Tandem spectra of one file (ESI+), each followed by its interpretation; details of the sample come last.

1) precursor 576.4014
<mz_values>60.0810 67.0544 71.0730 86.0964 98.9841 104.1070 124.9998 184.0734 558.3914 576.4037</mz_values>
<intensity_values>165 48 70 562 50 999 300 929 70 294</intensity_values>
<label>"C3H10N+" "C5H7+" "" "C5H12N+" "H4O4P+" "C5H14NO+" "C2H6O4P+" "C5H15NO4P+" "C30H57NO6P+" "C30H59NO7P+ (precursor)"</label>
Which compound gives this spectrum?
lysophosphatidylcholine; LPC 22:2; C30H58NO7P; [M+H]+. tR 186 s.

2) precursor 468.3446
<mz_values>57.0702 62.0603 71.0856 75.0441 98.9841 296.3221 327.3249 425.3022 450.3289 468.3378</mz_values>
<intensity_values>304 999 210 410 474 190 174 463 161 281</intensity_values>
<label>"C4H9+" "C2H8NO+" "C5H11+" "C3H7O2+" "H4O4P+" "" "C21H43O2+" "C21H46O6P+" "" ""</label>
Best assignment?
The ion is C23H51NO6P+. Class: Glycerophospholipids. (p = 1.00). tR 182 s.

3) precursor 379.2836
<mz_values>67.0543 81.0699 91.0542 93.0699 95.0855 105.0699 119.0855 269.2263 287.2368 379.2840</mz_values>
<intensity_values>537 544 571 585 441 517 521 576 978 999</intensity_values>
<label>"C5H7+" "C6H9+" "C7H7+" "C7H9+" "C7H11+" "C8H9+" "C9H11+" "C20H29+" "C20H31O+" "C23H39O4+ (precursor)"</label>
What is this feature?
The ion is C23H39O4+. (p = 1.00). tR 188 s.

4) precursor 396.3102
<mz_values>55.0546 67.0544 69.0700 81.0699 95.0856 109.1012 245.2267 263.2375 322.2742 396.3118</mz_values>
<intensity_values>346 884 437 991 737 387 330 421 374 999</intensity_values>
<label>"C4H7+" "C5H7+" "C5H9+" "C6H9+" "C7H11+" "C8H13+" "" "" "C20H36NO2+" "C23H42NO4+ (precursor)"</label>
Which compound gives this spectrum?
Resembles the [M+H-H2O]+ spectrum of MG 18:1 (m/z 339.2894); the precursor differs by +C2H3NO. Ion formula C23H42NO4+. The scaffold is a hypothesis. tR 189 s.

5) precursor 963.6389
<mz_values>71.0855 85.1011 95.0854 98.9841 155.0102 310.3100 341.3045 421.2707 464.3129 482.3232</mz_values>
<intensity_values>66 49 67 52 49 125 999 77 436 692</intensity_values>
<label>"C5H11+" "C6H13+" "C7H11+" "H4O4P+" "C3H8O5P+" "C20H40NO+" "C21H41O3+" "" "C23H47NO6P+" "C23H49NO7P+"</label>
Best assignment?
The ion is C46H97N2O14P2+. (p = 0.96). tR 181 s.

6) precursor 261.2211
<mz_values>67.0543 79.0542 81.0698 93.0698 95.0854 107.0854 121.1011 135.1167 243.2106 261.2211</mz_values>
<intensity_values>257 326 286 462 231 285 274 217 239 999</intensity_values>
<label>"C5H7+" "C6H7+" "C6H9+" "C7H9+" "C7H11+" "C8H11+" "C9H13+" "C10H15+" "C18H27+" "C18H29O+ (precursor)"</label>
What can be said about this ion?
The ion is C18H29O+. (p = 1.00). tR 184 s.

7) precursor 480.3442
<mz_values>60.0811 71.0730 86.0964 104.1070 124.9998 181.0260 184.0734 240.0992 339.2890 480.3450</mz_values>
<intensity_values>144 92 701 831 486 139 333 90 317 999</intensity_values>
<label>"C3H10N+" "" "C5H12N+" "C5H14NO+" "C2H6O4P+" "C5H10O5P+" "C5H15NO4P+" "C8H19NO5P+" "C21H39O3+" "C24H51NO6P+ (precursor)"</label>
Identity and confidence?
The ion is C24H51NO6P+. Class: Glycerophospholipids. (p = 1.00). tR 178 s.

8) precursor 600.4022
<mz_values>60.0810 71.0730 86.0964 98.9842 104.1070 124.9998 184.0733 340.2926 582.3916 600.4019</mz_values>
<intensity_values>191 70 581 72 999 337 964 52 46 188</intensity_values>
<label>"C3H10N+" "" "C5H12N+" "H4O4P+" "C5H14NO+" "C2H6O4P+" "C5H15NO4P+" "" "C32H57NO6P+" "C32H59NO7P+ (precursor)"</label>
What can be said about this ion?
Fragments are those of a lysophosphatidylcholine. Mass fits LPC 24:4, C32H58NO7P, as [M+H]+. tR 184 s.

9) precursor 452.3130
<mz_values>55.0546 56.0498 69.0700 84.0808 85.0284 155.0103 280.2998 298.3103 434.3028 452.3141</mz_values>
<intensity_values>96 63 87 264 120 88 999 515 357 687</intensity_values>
<label>"C4H7+" "C3H6N+" "C5H9+" "C5H10N+" "C4H5O2+" "C3H8O5P+" "C19H38N+" "C19H40NO+" "C22H45NO5P+" "C22H47NO6P+ (precursor)"</label>
What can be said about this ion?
Lipid LPE O-17:1 (C22H46NO6P, [M+H]+); chains and positions are not fixed. (p = 0.97). tR 180 s.

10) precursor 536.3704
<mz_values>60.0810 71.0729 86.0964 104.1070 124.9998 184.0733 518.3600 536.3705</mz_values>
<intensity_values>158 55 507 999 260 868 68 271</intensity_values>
<label>"C3H10N+" "" "C5H12N+" "C5H14NO+" "C2H6O4P+" "C5H15NO4P+" "C27H53NO6P+" "C27H55NO7P+ (precursor)"</label>
Annotation?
Fragments are those of a lysophosphatidylcholine. Mass fits LPC 19:1, C27H54NO7P, as [M+H]+. tR 181 s.

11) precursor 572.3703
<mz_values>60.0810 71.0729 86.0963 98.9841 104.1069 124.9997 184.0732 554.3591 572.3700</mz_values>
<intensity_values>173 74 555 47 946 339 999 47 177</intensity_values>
<label>"C3H10N+" "" "C5H12N+" "" "C5H14NO+" "" "" "C28H54NNaO6P+" "C28H56NNaO7P+ (precursor)"</label>
What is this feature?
The ion is C28H56NNaO7P+. Another ion of the same compound would help confirm this. (p = 0.95). tR 178 s.

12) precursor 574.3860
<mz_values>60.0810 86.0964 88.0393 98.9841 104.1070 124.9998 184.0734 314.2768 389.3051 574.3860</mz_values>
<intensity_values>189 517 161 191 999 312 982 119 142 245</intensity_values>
<label>"C3H10N+" "C5H12N+" "C3H6NO2+" "H4O4P+" "C5H14NO+" "C2H6O4P+" "C5H15NO4P+" "" "C25H41O3+" "C30H57NO7P+ (precursor)"</label>
Annotation?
lysophosphatidylcholine; LPC 22:3; C30H56NO7P; [M+H]+. tR 183 s.

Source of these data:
Species: Mus musculus
Instrument: Q Exactive
Preparation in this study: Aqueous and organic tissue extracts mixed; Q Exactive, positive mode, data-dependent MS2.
This injection: extract: aqueous and organic extracts mixed; method: Q Exactive, positive mode, ddMS2; material: oesophagus tissue
Dataset: Mice GIMap Oesophagus Positive
